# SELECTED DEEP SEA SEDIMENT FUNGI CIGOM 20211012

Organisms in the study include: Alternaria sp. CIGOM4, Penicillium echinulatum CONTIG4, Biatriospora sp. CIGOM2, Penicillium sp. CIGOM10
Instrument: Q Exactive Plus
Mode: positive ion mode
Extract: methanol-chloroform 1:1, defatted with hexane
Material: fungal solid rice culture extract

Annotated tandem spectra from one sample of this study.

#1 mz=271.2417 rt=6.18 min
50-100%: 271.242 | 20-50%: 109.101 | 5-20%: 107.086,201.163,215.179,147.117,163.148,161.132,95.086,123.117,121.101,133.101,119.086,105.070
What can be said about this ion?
Composition C20H31+; not identified further.
Peak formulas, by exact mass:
95.086: C7H11+
105.070: C8H9+
107.086: C8H11+
109.101: C8H13+
119.086: C9H11+
123.117: C9H15+
133.101: C10H13+
147.117: C11H15+
161.132: C12H17+
163.148: C12H19+
201.163: C15H21+
215.179: C16H23+
271.242: precursor

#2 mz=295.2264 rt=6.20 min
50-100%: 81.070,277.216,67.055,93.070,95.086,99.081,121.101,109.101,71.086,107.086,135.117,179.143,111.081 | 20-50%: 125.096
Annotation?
Composition C18H31O3+; not identified further.
Peak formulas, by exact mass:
67.055: C5H7+
71.086: C5H11+
81.070: C6H9+
93.070: C7H9+
95.086: C7H11+
99.081: C6H11O+
107.086: C8H11+
109.101: C8H13+
111.081: C7H11O+
125.096: C8H13O+
179.143: C12H19O+
277.216: C18H29O2+

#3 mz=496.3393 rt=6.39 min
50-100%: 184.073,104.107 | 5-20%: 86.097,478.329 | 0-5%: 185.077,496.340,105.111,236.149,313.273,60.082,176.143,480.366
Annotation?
Fragments are those of a lysophosphatidylcholine. Mass fits LPC 16:0, C24H50NO7P, as [M+H]+.
Peak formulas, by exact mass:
86.097: C5H12N+
104.107: C5H14NO+
184.073: C5H15NO4P+
478.329: C24H49NO6P+
496.340: precursor

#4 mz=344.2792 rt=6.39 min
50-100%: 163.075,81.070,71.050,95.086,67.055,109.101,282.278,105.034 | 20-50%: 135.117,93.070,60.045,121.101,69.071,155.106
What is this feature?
Composition C19H38NO4+; not identified further.
Peak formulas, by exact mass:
67.055: C5H7+
69.071: C5H9+
71.050: C4H7O+
81.070: C6H9+
93.070: C7H9+
95.086: C7H11+
105.034: C7H5O+
109.101: C8H13+
155.106: C9H15O2+
163.075: C10H11O2+

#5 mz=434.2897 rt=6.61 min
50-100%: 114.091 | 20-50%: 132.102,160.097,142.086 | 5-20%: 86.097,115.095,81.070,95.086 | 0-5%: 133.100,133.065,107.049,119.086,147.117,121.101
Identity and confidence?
Best ion formula, uncertain: C25H40NO5+.
Peak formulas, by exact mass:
81.070: C6H9+
86.097: C5H12N+
95.086: C7H11+
107.049: C7H7O+
114.091: C6H12NO+
132.102: C6H14NO2+
133.065: C9H9O+
142.086: C7H12NO2+
160.097: C7H14NO3+

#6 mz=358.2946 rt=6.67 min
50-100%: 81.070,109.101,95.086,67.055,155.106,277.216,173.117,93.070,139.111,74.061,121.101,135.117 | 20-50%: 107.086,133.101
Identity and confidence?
Composition C20H40NO4+; not identified further.
Peak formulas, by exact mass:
67.055: C5H7+
81.070: C6H9+
93.070: C7H9+
95.086: C7H11+
107.086: C8H11+
109.101: C8H13+
133.101: C10H13+
139.111: C9H15O+
155.106: C9H15O2+
173.117: C9H17O3+

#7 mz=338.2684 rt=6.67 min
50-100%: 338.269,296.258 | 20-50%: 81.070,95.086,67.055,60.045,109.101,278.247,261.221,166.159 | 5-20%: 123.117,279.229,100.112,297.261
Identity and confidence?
Composition C20H36NO3+; not identified further.
Peak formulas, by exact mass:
60.045: C2H6NO+
67.055: C5H7+
81.070: C6H9+
95.086: C7H11+
100.112: C6H14N+
109.101: C8H13+
123.117: C9H15+
166.159: C11H20N+
296.258: C18H34NO2+
338.269: precursor

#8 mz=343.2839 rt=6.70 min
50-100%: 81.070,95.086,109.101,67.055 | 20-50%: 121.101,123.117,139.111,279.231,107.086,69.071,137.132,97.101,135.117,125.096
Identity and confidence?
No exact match. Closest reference: FA 18:1;O2 ([M+H]+ 315.2530), shifted by +28.0313 (+C2H4). Ion C20H39O4+, neutral C20H38O4. Suggests C2H4 more (chain two carbons longer, or two methyls). The formula is firmer than the structure.
Peak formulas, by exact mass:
67.055: C5H7+
69.071: C5H9+
81.070: C6H9+
95.086: C7H11+
97.101: C7H13+
107.086: C8H11+
109.101: C8H13+
123.117: C9H15+
125.096: C8H13O+
137.132: C10H17+
139.111: C9H15O+

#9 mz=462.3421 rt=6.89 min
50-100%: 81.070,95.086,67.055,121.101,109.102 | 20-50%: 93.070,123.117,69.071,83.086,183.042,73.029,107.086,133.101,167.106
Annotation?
Likely formula C24H44O7 ([M+NH4]+, ion C24H48NO7+).
Peak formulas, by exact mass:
67.055: C5H7+
69.071: C5H9+
73.029: C3H5O2+
81.070: C6H9+
83.086: C6H11+
93.070: C7H9+
95.086: C7H11+
107.086: C8H11+
109.102: C8H13+
123.117: C9H15+
133.101: C10H13+
167.106: C10H15O2+

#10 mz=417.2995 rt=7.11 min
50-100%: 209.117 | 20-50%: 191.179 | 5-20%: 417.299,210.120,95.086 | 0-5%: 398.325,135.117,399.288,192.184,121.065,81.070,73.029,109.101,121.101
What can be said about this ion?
Best ion formula, uncertain: C26H41O4+.
Peak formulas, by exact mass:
95.086: C7H11+
191.179: C14H23+
209.117: C12H17O3+
417.299: precursor

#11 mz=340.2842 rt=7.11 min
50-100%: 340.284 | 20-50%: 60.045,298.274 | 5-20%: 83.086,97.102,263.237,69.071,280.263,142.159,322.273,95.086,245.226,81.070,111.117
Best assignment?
Composition C20H38NO3+; not identified further.
Peak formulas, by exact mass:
60.045: C2H6NO+
69.071: C5H9+
81.070: C6H9+
83.086: C6H11+
95.086: C7H11+
97.102: C7H13+
111.117: C8H15+
142.159: C9H20N+
245.226: C18H29+
263.237: C18H31O+
298.274: C18H36NO2+
340.284: precursor

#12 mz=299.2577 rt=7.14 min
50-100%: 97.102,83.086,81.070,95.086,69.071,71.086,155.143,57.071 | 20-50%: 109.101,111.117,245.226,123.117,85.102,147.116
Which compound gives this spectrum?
Composition C18H35O3+; not identified further. Class: Fatty Acyls.
Peak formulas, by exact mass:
57.071: C4H9+
69.071: C5H9+
71.086: C5H11+
81.070: C6H9+
83.086: C6H11+
85.102: C6H13+
95.086: C7H11+
97.102: C7H13+
109.101: C8H13+
111.117: C8H15+
123.117: C9H15+
147.116: C11H15+
155.143: C10H19O+
245.226: C18H29+
